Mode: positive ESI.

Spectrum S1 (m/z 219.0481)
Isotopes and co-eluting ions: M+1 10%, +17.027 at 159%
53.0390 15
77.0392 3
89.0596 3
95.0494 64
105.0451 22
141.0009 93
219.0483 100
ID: Composition C12H11O2S+; not identified further. Class: Benzene and substituted derivatives. It comes off at 868 s. Energy setting: 30.
Peak assignments: 53.0390 C4H5+ | 95.0494 C6H7O+ | 141.0009 C6H5O2S+ loss of C6H6 | 219.0483 C12H11O2S+ precursor

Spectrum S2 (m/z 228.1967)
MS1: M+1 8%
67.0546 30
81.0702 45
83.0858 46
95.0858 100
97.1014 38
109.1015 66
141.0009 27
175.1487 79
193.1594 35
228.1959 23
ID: Composition C13H26NO2+; not identified further. Class: Fatty Acyls. It comes off at 869 s. Energy setting: 30.
Peak assignments: 67.0546 C5H7+ | 81.0702 C6H9+ | 83.0858 C6H11+ | 95.0858 C7H11+ | 97.1014 C7H13+ | 109.1015 C8H13+ | 175.1487 C13H19+ loss of 2 H2O + NH3 | 193.1594 C13H21O+ loss of H2O + NH3 | 228.1959 C13H26NO2+ precursor

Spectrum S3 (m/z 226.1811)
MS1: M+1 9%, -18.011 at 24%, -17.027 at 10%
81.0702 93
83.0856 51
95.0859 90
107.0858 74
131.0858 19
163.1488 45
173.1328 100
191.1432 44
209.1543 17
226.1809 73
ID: Composition C13H24NO2+; not identified further. It comes off at 869 s. Energy setting: 30.
Peak assignments: 81.0702 C6H9+ | 83.0856 C6H11+ | 95.0859 C7H11+ | 107.0858 C8H11+ | 131.0858 C10H11+ loss of C3H13NO2 | 163.1488 C12H19+ loss of CH5NO2 | 173.1328 C13H17+ loss of 2 H2O + NH3 | 191.1432 C13H19O+ loss of H2O + NH3 | 209.1543 C13H21O2+ loss of NH3 | 226.1809 C13H24NO2+ precursor

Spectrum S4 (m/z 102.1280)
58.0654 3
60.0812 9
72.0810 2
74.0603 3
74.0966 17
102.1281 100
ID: Composition C6H16N+; not identified further. It comes off at 870 s. Energy setting: 30.
Peak assignments: 58.0654 C3H8N+ loss of C3H8 | 60.0812 C3H10N+ loss of C3H6 | 72.0810 C4H10N+ loss of C2H6 | 74.0966 C4H12N+ loss of C2H4 | 102.1281 C6H16N+ precursor

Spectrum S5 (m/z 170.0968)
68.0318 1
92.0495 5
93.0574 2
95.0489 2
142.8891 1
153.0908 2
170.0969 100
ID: Composition C12H12N+; not identified further. Class: Benzene and substituted derivatives. It comes off at 870 s. Energy setting: 30.
Peak assignments: 92.0495 C6H6N+ loss of C6H6 | 93.0574 C6H7N+• | 170.0969 C12H12N+ precursor

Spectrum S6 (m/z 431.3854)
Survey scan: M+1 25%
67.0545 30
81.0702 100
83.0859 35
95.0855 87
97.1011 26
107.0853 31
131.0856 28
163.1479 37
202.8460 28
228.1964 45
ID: Level 4: C24H51N2O4+. It comes off at 871 s. Energy setting: 30.
Peak assignments: 67.0545 C5H7+ | 81.0702 C6H9+ | 83.0859 C6H11+ | 95.0855 C7H11+ | 97.1011 C7H13+ | 107.0853 C8H11+ | 131.0856 C10H11+ | 163.1479 C12H19+ | 228.1964 C13H26NO2+

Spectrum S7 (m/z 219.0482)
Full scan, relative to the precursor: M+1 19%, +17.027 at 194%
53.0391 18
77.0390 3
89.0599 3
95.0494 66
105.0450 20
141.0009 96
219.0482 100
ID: Composition C12H11O2S+; not identified further. Class: Benzene and substituted derivatives. It comes off at 871 s. Energy setting: 30.
Peak assignments: 53.0391 C4H5+ | 95.0494 C6H7O+ | 141.0009 C6H5O2S+ loss of C6H6 | 219.0482 C12H11O2S+ precursor

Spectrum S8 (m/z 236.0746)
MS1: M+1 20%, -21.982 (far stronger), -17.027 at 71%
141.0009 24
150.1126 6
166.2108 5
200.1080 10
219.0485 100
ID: Composition C12H14NO2S+; not identified further. It comes off at 872 s. Energy setting: 30.
Peak assignments: 141.0009 C6H5O2S+ loss of C6H9N | 219.0485 C12H11O2S+ loss of NH3

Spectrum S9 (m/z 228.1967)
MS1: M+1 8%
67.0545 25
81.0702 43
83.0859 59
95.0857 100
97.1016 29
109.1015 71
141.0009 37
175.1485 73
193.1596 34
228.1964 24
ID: Composition C13H26NO2+; not identified further. Class: Fatty Acyls. It comes off at 872 s. Energy setting: 30.
Peak assignments: 67.0545 C5H7+ | 81.0702 C6H9+ | 83.0859 C6H11+ | 95.0857 C7H11+ | 97.1016 C7H13+ | 109.1015 C8H13+ | 175.1485 C13H19+ loss of 2 H2O + NH3 | 193.1596 C13H21O+ loss of H2O + NH3 | 228.1964 C13H26NO2+ precursor

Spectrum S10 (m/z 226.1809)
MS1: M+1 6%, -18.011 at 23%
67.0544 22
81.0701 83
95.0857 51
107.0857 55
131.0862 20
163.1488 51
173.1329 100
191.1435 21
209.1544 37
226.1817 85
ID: Composition C13H24NO2+; not identified further. It comes off at 872 s. Energy setting: 30.
Peak assignments: 67.0544 C5H7+ | 81.0701 C6H9+ | 95.0857 C7H11+ | 107.0857 C8H11+ | 131.0862 C10H11+ loss of C3H13NO2 | 163.1488 C12H19+ loss of CH5NO2 | 173.1329 C13H17+ loss of 2 H2O + NH3 | 191.1435 C13H19O+ loss of H2O + NH3 | 209.1544 C13H21O2+ loss of NH3 | 226.1817 C13H24NO2+ precursor

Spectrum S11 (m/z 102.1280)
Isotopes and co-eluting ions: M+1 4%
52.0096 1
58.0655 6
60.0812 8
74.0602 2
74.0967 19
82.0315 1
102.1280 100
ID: Composition C6H16N+; not identified further. Class: Organonitrogen compounds. It comes off at 873 s. Energy setting: 30.
Peak assignments: 58.0655 C3H8N+ loss of C3H8 | 60.0812 C3H10N+ loss of C3H6 | 74.0967 C4H12N+ loss of C2H4 | 102.1280 C6H16N+ precursor

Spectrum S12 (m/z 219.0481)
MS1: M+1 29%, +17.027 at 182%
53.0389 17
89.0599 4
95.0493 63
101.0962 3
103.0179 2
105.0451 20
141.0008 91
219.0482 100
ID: Composition C12H11O2S+; not identified further. Class: Benzene and substituted derivatives. It comes off at 874 s. Energy setting: 30.
Peak assignments: 53.0389 C4H5+ | 95.0493 C6H7O+ | 141.0008 C6H5O2S+ loss of C6H6 | 219.0482 C12H11O2S+ precursor

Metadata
Species: Homo sapiens
Acquired on: Thermo Q Exactive Plus Orbitrap
Time: time point 19
Material: jejunum lumen supernatant
Method: HILIC, positive mode
Sample metadata: factor: Time point 19
Study: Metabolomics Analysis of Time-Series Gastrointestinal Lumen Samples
